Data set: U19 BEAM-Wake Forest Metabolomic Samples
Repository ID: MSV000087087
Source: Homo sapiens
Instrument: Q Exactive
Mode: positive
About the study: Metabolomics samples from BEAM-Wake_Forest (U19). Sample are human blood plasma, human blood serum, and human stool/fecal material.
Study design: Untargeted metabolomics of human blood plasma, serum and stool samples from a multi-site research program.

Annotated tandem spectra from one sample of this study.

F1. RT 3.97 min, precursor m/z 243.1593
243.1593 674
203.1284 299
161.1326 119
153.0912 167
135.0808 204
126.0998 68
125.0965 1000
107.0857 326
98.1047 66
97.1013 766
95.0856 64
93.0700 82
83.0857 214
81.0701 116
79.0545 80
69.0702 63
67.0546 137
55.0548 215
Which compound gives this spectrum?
Ion formula C13H23O4+; adduct and structure open. Estimated probability 1.00.
Peaks:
55.0548 C4H7+
67.0546 C5H7+
69.0702 C5H9+
79.0545 C6H7+
81.0701 C6H9+
83.0857 C6H11+
93.0700 C7H9+
95.0856 C7H11+
97.1013 C7H13+
107.0857 C8H11+
125.0965 C8H13O+
153.0912 C9H13O2+
161.1326 C12H17+
203.1284 C10H19O4+
243.1593 C13H23O4+ (precursor)

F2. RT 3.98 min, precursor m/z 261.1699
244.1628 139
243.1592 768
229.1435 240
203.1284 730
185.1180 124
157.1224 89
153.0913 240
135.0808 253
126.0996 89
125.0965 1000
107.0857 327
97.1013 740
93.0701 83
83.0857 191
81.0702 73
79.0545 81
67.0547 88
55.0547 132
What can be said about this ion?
C13H25O5+; most likely C13H24O5 as [M+H]+. No structure assigned. Estimated probability 1.00.
Ranked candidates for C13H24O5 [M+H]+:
9-O-(3-hydroxypropyl) 1-O-methyl nonanedioate, COC(=O)CCCCCCCC(=O)OCCCO (in silico) 0.15
9-(4-hydroxybutoxy)-9-oxononanoic acid, O=C(O)CCCCCCCC(=O)OCCCCO 0.04
something else 0.81
Peaks:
55.0547 C4H7+
67.0547 C5H7+
79.0545 C6H7+
81.0702 C6H9+
83.0857 C6H11+
93.0701 C7H9+
97.1013 C7H13+
107.0857 C8H11+
125.0965 C8H13O+
135.0808 C9H11O+
157.1224 C9H17O2+
185.1180 C10H17O3+
203.1284 C10H19O4+
229.1435 C12H21O4+
243.1592 C13H23O4+

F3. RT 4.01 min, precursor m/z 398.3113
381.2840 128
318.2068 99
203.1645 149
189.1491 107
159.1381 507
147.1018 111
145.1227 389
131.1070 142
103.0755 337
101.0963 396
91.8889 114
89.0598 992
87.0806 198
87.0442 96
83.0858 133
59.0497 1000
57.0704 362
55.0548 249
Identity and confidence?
C19H44NO7+; most likely C19H40O7 as [M+NH4]+. No structure assigned. Class: Organooxygen compounds. Estimated probability 0.98.
Ranked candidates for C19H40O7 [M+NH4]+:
CCCCOCCOCCOCCOCCOCCOCCOCCC 0.11
something else 0.89
Peaks:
55.0548 C4H7+
57.0704 C4H9+
59.0497 C3H7O+
83.0858 C6H11+
87.0442 C4H7O2+
87.0806 C5H11O+
89.0598 C4H9O2+
101.0963 C6H13O+
103.0755 C5H11O2+
131.1070 C7H15O2+
145.1227 C8H17O2+
147.1018 C7H15O3+
159.1381 C9H19O2+
189.1491 C10H21O3+
203.1645 C11H23O3+

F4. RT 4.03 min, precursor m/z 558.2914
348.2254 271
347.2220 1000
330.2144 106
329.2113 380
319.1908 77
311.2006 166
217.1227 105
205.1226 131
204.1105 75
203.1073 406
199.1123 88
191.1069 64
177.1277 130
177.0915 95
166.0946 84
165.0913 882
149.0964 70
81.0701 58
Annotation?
C27H44NO11+; most likely C27H40O11 as [M+NH4]+. No structure assigned. Estimated probability 0.98.
Peaks:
81.0701 C6H9+
149.0964 C10H13O+
165.0913 C10H13O2+
177.0915 C11H13O2+
177.1277 C12H17O+
191.1069 C12H15O2+
199.1123 C14H15O+
203.1073 C13H15O2+
205.1226 C13H17O2+
217.1227 C14H17O2+
319.1908 C19H27O4+
329.2113 C21H29O3+
347.2220 C21H31O4+

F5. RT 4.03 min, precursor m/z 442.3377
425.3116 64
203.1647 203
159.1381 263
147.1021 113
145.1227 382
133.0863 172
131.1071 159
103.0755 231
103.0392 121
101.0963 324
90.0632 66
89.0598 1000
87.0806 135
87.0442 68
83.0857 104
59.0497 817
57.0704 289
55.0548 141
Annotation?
C21H48NO8+; most likely C21H44O8 as [M+NH4]+. No structure assigned. Estimated probability 0.96.
Ranked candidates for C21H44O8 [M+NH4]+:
CCCCOCCOCCOCCOCCOCCOCCOCCOCCC (in silico) 0.07
CCCCOCCOCCOCCOCCOCCOCCOCCOC(C)C 0.05
something else 0.88
Peaks:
55.0548 C4H7+
57.0704 C4H9+
59.0497 C3H7O+
83.0857 C6H11+
87.0442 C4H7O2+
87.0806 C5H11O+
89.0598 C4H9O2+
101.0963 C6H13O+
103.0392 C4H7O3+
103.0755 C5H11O2+
131.1071 C7H15O2+
133.0863 C6H13O3+
145.1227 C8H17O2+
147.1021 C7H15O3+
159.1381 C9H19O2+
203.1647 C11H23O3+
425.3116 C21H45O8+

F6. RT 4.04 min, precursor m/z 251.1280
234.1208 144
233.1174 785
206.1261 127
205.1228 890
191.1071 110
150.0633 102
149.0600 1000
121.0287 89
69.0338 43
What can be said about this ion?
C14H19O4+; most likely C14H18O4 as [M+H]+. No structure assigned. Estimated probability 0.99.
Ranked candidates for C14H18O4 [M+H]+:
5-(4-ethoxyphenyl)-3-methyl-5-oxopentanoic acid, CCOc1ccc(C(=O)CC(C)CC(=O)O)cc1 0.22
6-(4-ethoxyphenyl)-6-oxohexanoic acid, CCOc1ccc(C(=O)CCCCC(=O)O)cc1 0.17
something else 0.61
Peaks:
69.0338 C4H5O+
121.0287 C7H5O2+
149.0600 C9H9O2+
191.1071 C12H15O2+
205.1228 C13H17O2+
233.1174 C14H17O3+

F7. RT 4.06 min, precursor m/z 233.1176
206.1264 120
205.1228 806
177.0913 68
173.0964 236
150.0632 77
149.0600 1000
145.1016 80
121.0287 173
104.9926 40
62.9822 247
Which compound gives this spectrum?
Ion formula C14H17O3+; adduct and structure open. Estimated probability 1.00.
Peaks:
121.0287 C7H5O2+
145.1016 C11H13+
149.0600 C9H9O2+
173.0964 C12H13O+
177.0913 C11H13O2+
205.1228 C13H17O2+

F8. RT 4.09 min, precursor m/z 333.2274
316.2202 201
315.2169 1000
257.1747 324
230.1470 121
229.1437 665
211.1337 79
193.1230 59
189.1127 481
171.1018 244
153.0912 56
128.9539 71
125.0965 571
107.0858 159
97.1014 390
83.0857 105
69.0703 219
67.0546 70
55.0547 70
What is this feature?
C17H33O6+; most likely C17H32O6 as [M+H]+. No structure assigned. Estimated probability 0.99.
Peaks:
55.0547 C4H7+
67.0546 C5H7+
69.0703 C5H9+
83.0857 C6H11+
97.1014 C7H13+
107.0858 C8H11+
125.0965 C8H13O+
153.0912 C9H13O2+
171.1018 C9H15O3+
189.1127 C9H17O4+
229.1437 C12H21O4+
257.1747 C14H25O4+
315.2169 C17H31O5+

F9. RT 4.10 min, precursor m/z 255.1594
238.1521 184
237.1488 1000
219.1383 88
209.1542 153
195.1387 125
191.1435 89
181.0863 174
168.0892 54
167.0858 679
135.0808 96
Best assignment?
C14H23O4+; most likely C14H22O4 as [M+H]+. No structure assigned. Estimated probability 0.93.
Peaks:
135.0808 C9H11O+
167.0858 C13H11+
181.0863 C10H13O3+
191.1435 C13H19O+
195.1387 C12H19O2+
209.1542 C13H21O2+
219.1383 C14H19O2+
237.1488 C14H21O3+

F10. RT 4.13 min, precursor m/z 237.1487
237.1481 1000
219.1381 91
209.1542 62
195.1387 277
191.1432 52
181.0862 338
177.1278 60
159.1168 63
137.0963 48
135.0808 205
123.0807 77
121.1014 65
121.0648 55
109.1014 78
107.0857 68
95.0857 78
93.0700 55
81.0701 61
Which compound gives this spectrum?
Ion formula C14H21O3+; adduct and structure open. Estimated probability 0.99.
Peaks:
81.0701 C6H9+
93.0700 C7H9+
95.0857 C7H11+
107.0857 C8H11+
109.1014 C8H13+
121.0648 C8H9O+
121.1014 C9H13+
123.0807 C8H11O+
135.0808 C9H11O+
137.0963 C9H13O+
159.1168 C12H15+
177.1278 C12H17O+
181.0862 C10H13O3+
191.1432 C13H19O+
195.1387 C12H19O2+
209.1542 C13H21O2+
219.1381 C14H19O2+
237.1481 C14H21O3+ (precursor)

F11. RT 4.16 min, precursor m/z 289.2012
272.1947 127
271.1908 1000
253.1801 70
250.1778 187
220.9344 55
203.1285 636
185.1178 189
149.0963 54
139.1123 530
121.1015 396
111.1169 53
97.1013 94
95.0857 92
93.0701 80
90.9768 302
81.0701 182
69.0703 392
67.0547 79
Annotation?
C15H29O5+; most likely C15H28O5 as [M+H]+. No structure assigned. Estimated probability 0.99.
Ranked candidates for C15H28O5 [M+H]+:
neopentyl glycol sebacate, CC(C)(CO)COC(=O)CCCCCCCCC(=O)O 0.49
something else 0.51
Peaks:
67.0547 C5H7+
69.0703 C5H9+
81.0701 C6H9+
93.0701 C7H9+
95.0857 C7H11+
97.1013 C7H13+
111.1169 C8H15+
121.1015 C9H13+
139.1123 C9H15O+
149.0963 C10H13O+
185.1178 C10H17O3+
203.1285 C10H19O4+
253.1801 C15H25O3+
271.1908 C15H27O4+

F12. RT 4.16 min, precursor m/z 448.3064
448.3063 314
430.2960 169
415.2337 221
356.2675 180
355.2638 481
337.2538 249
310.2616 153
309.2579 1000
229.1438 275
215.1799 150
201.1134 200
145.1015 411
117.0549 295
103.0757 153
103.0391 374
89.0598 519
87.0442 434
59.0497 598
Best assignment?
Ion formula C26H42NO5+; adduct and structure open. Class: Steroids and steroid derivatives. Estimated probability 0.97.
Peaks:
59.0497 C3H7O+
87.0442 C4H7O2+
103.0391 C4H7O3+
103.0757 C5H11O2+
117.0549 C5H9O3+
145.1015 C11H13+
201.1134 C10H17O4+
215.1799 C16H23+
229.1438 C12H21O4+
309.2579 C23H33+
337.2538 C24H33O+
355.2638 C24H35O2+
430.2960 C26H40NO4+
448.3063 C26H42NO5+ (precursor)

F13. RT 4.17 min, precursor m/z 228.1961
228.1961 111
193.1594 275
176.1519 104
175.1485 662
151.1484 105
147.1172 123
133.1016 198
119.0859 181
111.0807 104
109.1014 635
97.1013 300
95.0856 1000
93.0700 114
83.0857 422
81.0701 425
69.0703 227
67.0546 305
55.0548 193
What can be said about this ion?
Ion formula C13H26NO2+; adduct and structure open. Estimated probability 1.00.
Peaks:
55.0548 C4H7+
67.0546 C5H7+
69.0703 C5H9+
81.0701 C6H9+
83.0857 C6H11+
93.0700 C7H9+
95.0856 C7H11+
97.1013 C7H13+
109.1014 C8H13+
111.0807 C7H11O+
119.0859 C9H11+
133.1016 C10H13+
147.1172 C11H15+
151.1484 C11H19+
175.1485 C13H19+
193.1594 C13H21O+
228.1961 C13H26NO2+ (precursor)

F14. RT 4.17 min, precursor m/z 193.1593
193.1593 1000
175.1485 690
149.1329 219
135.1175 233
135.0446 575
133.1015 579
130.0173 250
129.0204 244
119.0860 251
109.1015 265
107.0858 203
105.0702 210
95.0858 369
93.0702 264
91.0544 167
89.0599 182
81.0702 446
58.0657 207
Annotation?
Ion formula C13H21O+; adduct and structure open. Possibly formed in the source. Estimated probability 1.00.
Peaks:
81.0702 C6H9+
91.0544 C7H7+
93.0702 C7H9+
95.0858 C7H11+
105.0702 C8H9+
107.0858 C8H11+
109.1015 C8H13+
119.0860 C9H11+
133.1015 C10H13+
135.1175 C10H15+
149.1329 C11H17+
175.1485 C13H19+
193.1593 C13H21O+ (precursor)

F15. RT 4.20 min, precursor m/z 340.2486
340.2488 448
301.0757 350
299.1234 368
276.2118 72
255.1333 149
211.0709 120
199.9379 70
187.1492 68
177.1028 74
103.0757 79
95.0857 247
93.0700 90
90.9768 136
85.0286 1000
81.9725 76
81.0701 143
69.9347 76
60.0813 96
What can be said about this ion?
Ion formula C19H34NO4+; adduct and structure open. Estimated probability 0.99.
Peaks:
60.0813 C3H10N+
81.0701 C6H9+
85.0286 C4H5O2+
93.0700 C7H9+
95.0857 C7H11+
103.0757 C5H11O2+
340.2488 C19H34NO4+ (precursor)

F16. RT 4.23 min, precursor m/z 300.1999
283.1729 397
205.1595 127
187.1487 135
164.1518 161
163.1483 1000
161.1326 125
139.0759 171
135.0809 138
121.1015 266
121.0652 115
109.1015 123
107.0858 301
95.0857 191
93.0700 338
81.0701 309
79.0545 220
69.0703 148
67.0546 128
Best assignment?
Ion formula C16H30NO2S+; adduct and structure open. Estimated probability 0.93.
Peaks:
67.0546 C5H7+
69.0703 C5H9+
79.0545 C6H7+
81.0701 C6H9+
93.0700 C7H9+
95.0857 C7H11+
107.0858 C8H11+
109.1015 C8H13+
121.0652 C8H9O+
121.1015 C9H13+
135.0809 C9H11O+
139.0759 C8H11O2+
161.1326 C12H17+
163.1483 C12H19+
187.1487 C14H19+
205.1595 C14H21O+
283.1729 C16H27O2S+

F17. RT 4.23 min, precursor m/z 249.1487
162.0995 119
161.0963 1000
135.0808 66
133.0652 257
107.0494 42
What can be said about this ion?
Ion formula C15H21O3+; adduct and structure open. Estimated probability 1.00.
Peaks:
107.0494 C7H7O+
133.0652 C9H9O+
135.0808 C9H11O+
161.0963 C11H13O+

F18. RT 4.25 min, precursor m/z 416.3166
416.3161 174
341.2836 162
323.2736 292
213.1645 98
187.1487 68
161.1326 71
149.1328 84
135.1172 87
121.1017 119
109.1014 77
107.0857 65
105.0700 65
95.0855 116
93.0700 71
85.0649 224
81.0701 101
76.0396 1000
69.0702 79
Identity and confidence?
Ion formula C26H42NO3+; adduct and structure open. Estimated probability 1.00.
Peaks:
69.0702 C5H9+
76.0396 C2H6NO2+
81.0701 C6H9+
85.0649 C5H9O+
93.0700 C7H9+
95.0855 C7H11+
105.0700 C8H9+
107.0857 C8H11+
109.1014 C8H13+
121.1017 C9H13+
135.1172 C10H15+
149.1328 C11H17+
161.1326 C12H17+
187.1487 C14H19+
213.1645 C16H21+
323.2736 C24H35+
416.3161 C26H42NO3+ (precursor)

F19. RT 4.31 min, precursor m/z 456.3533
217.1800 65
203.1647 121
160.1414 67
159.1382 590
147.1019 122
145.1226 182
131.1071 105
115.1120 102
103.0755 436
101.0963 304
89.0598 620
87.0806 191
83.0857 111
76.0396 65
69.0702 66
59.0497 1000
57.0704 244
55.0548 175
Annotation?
C22H50NO8+; most likely C22H46O8 as [M+NH4]+. No structure assigned. Class: Organooxygen compounds. Estimated probability 0.97.
Peaks:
55.0548 C4H7+
57.0704 C4H9+
59.0497 C3H7O+
69.0702 C5H9+
83.0857 C6H11+
87.0806 C5H11O+
89.0598 C4H9O2+
101.0963 C6H13O+
103.0755 C5H11O2+
115.1120 C7H15O+
131.1071 C7H15O2+
145.1226 C8H17O2+
147.1019 C7H15O3+
159.1382 C9H19O2+
203.1647 C11H23O3+
217.1800 C12H25O3+

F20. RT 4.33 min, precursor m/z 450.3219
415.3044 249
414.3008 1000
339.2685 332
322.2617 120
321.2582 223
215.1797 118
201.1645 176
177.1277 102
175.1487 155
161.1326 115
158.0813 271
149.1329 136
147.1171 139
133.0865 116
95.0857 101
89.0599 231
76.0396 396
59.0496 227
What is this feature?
Level 3: C26H43NO5 | [M+H]+ | Glycoursodeoxycholic acid or isomer | CC(CCC(=O)NCC(=O)O)C1CCC2C3C(O)CC4CC(O)CCC4(C)C3CCC12C Alternative with the same formula: glycodeoxycholic acid (CC(CCC(=O)NCC(=O)O)C1CCC2C3CCC4CC(O)CCC4(C)C3CC(O)C12C).
Peaks:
76.0396 C2H6NO2+
95.0857 C7H11+
147.1171 C11H15+
149.1329 C11H17+
158.0813 C7H12NO3+
161.1326 C12H17+
175.1487 C13H19+
177.1277 C12H17O+
201.1645 C15H21+
215.1797 C16H23+
321.2582 C24H33+
339.2685 C24H35O+
414.3008 C26H40NO3+

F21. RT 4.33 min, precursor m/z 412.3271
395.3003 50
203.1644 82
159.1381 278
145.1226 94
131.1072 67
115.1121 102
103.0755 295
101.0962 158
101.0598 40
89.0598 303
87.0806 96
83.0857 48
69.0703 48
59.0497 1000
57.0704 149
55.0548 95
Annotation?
C20H46NO7+; most likely C20H42O7 as [M+NH4]+. No structure assigned. Estimated probability 0.97.
Peaks:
55.0548 C4H7+
57.0704 C4H9+
59.0497 C3H7O+
69.0703 C5H9+
83.0857 C6H11+
87.0806 C5H11O+
89.0598 C4H9O2+
101.0598 C5H9O2+
101.0962 C6H13O+
103.0755 C5H11O2+
115.1121 C7H15O+
131.1072 C7H15O2+
145.1226 C8H17O2+
159.1381 C9H19O2+
203.1644 C11H23O3+
395.3003 C20H43O7+

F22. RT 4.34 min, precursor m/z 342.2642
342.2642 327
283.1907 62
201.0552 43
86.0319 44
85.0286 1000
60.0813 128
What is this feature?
acylcarnitine; CAR 12:1; C19H35NO4; [M+H]+.
Peaks:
60.0813 C3H10N+
85.0286 C4H5O2+
283.1907 C16H27O4+
342.2642 C19H36NO4+ (precursor)

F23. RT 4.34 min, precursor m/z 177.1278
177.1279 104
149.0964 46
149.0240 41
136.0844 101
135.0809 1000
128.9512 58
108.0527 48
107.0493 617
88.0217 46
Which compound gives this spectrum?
Ion formula C12H17O+; adduct and structure open. Estimated probability 1.00.
Ranked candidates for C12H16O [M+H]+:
1-but-3-enyl-4-ethoxybenzene, C=CCCc1ccc(OCC)cc1 0.09
6-propan-2-yl-3,4-dihydro-2H-chromene, CC(C)c1ccc2c(c1)CCCO2 0.03
something else 0.88
Peaks:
107.0493 C7H7O+
135.0809 C9H11O+
149.0964 C10H13O+
177.1279 C12H17O+ (precursor)

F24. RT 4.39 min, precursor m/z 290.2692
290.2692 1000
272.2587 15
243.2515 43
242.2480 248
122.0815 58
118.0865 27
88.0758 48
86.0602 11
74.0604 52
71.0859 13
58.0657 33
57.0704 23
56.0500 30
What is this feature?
Ion formula C16H36NO3+; adduct and structure open. Estimated probability 0.99.
Peaks:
56.0500 C3H6N+
57.0704 C4H9+
58.0657 C3H8N+
71.0859 C5H11+
74.0604 C3H8NO+
86.0602 C4H8NO+
88.0758 C4H10NO+
118.0865 C5H12NO2+
122.0815 C4H12NO3+
242.2480 C15H32NO+
272.2587 C16H34NO2+
290.2692 C16H36NO3+ (precursor)

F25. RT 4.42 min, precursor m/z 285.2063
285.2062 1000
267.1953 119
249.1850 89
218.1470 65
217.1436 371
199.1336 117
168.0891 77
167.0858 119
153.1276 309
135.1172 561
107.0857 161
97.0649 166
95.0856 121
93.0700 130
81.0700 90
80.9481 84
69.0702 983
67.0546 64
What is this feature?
C16H29O4+; most likely C16H28O4 as [M+H]+. No structure assigned. Estimated probability 0.75.
Ranked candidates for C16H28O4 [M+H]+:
3,3-dimethyl-1,5-dioxacyclohexadecane-6,16-dione, CC1(C)COC(=O)CCCCCCCCCC(=O)OC1 0.24
1,7-dioxacyclooctadecane-8,18-dione, O=C1CCCCCCCCCC(=O)OCCCCCO1 0.22
something else 0.54
Peaks:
67.0546 C5H7+
69.0702 C5H9+
81.0700 C6H9+
93.0700 C7H9+
95.0856 C7H11+
97.0649 C6H9O+
107.0857 C8H11+
135.1172 C10H15+
153.1276 C10H17O+
199.1336 C11H19O3+
217.1436 C11H21O4+
249.1850 C16H25O2+
267.1953 C16H27O3+
285.2062 C16H29O4+ (precursor)

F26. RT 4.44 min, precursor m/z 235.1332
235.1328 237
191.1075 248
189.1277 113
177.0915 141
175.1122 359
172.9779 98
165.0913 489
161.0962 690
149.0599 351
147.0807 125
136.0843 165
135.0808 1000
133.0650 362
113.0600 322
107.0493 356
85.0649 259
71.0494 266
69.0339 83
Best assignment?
Ion formula C14H19O3+; adduct and structure open. Estimated probability 0.99.
Peaks:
69.0339 C4H5O+
71.0494 C4H7O+
85.0649 C5H9O+
107.0493 C7H7O+
113.0600 C6H9O2+
133.0650 C9H9O+
135.0808 C9H11O+
147.0807 C10H11O+
149.0599 C9H9O2+
161.0962 C11H13O+
165.0913 C10H13O2+
175.1122 C12H15O+
177.0915 C11H13O2+
189.1277 C13H17O+
191.1075 C12H15O2+
235.1328 C14H19O3+ (precursor)

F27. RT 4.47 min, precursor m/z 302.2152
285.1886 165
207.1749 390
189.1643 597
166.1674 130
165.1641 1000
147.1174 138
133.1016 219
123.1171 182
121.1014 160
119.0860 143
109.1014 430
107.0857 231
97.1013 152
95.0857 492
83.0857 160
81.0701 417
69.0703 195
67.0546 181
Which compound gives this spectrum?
Ion formula probably C16H32NO2S+. Estimated probability 0.81.
Peaks:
67.0546 C5H7+
69.0703 C5H9+
81.0701 C6H9+
83.0857 C6H11+
95.0857 C7H11+
97.1013 C7H13+
107.0857 C8H11+
109.1014 C8H13+
119.0860 C9H11+
121.1014 C9H13+
123.1171 C9H15+
133.1016 C10H13+
147.1174 C11H15+
165.1641 C12H21+
189.1643 C14H21+
207.1749 C14H23O+
285.1886 C16H29O2S+

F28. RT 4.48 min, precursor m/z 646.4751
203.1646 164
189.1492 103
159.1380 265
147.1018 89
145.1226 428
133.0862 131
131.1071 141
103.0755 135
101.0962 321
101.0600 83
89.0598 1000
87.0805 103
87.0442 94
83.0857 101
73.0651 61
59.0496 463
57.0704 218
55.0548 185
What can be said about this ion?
C31H68NO12+; most likely C31H64O12 as [M+NH4]+. No structure assigned. Estimated probability 0.99.
Peaks:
55.0548 C4H7+
57.0704 C4H9+
59.0496 C3H7O+
73.0651 C4H9O+
83.0857 C6H11+
87.0442 C4H7O2+
87.0805 C5H11O+
89.0598 C4H9O2+
101.0600 C5H9O2+
101.0962 C6H13O+
103.0755 C5H11O2+
131.1071 C7H15O2+
133.0862 C6H13O3+
145.1226 C8H17O2+
147.1018 C7H15O3+
159.1380 C9H19O2+
189.1492 C10H21O3+
203.1646 C11H23O3+

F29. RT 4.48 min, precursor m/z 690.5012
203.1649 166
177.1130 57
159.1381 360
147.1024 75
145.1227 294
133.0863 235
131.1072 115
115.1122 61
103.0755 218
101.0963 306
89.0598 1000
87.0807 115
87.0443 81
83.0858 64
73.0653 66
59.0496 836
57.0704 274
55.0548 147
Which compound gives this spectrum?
C33H72NO13+; most likely C33H68O13 as [M+NH4]+. No structure assigned. Estimated probability 0.98.
Peaks:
55.0548 C4H7+
57.0704 C4H9+
59.0496 C3H7O+
73.0653 C4H9O+
83.0858 C6H11+
87.0443 C4H7O2+
87.0807 C5H11O+
89.0598 C4H9O2+
101.0963 C6H13O+
103.0755 C5H11O2+
115.1122 C7H15O+
131.1072 C7H15O2+
133.0863 C6H13O3+
145.1227 C8H17O2+
147.1024 C7H15O3+
159.1381 C9H19O2+
177.1130 C8H17O4+
203.1649 C11H23O3+
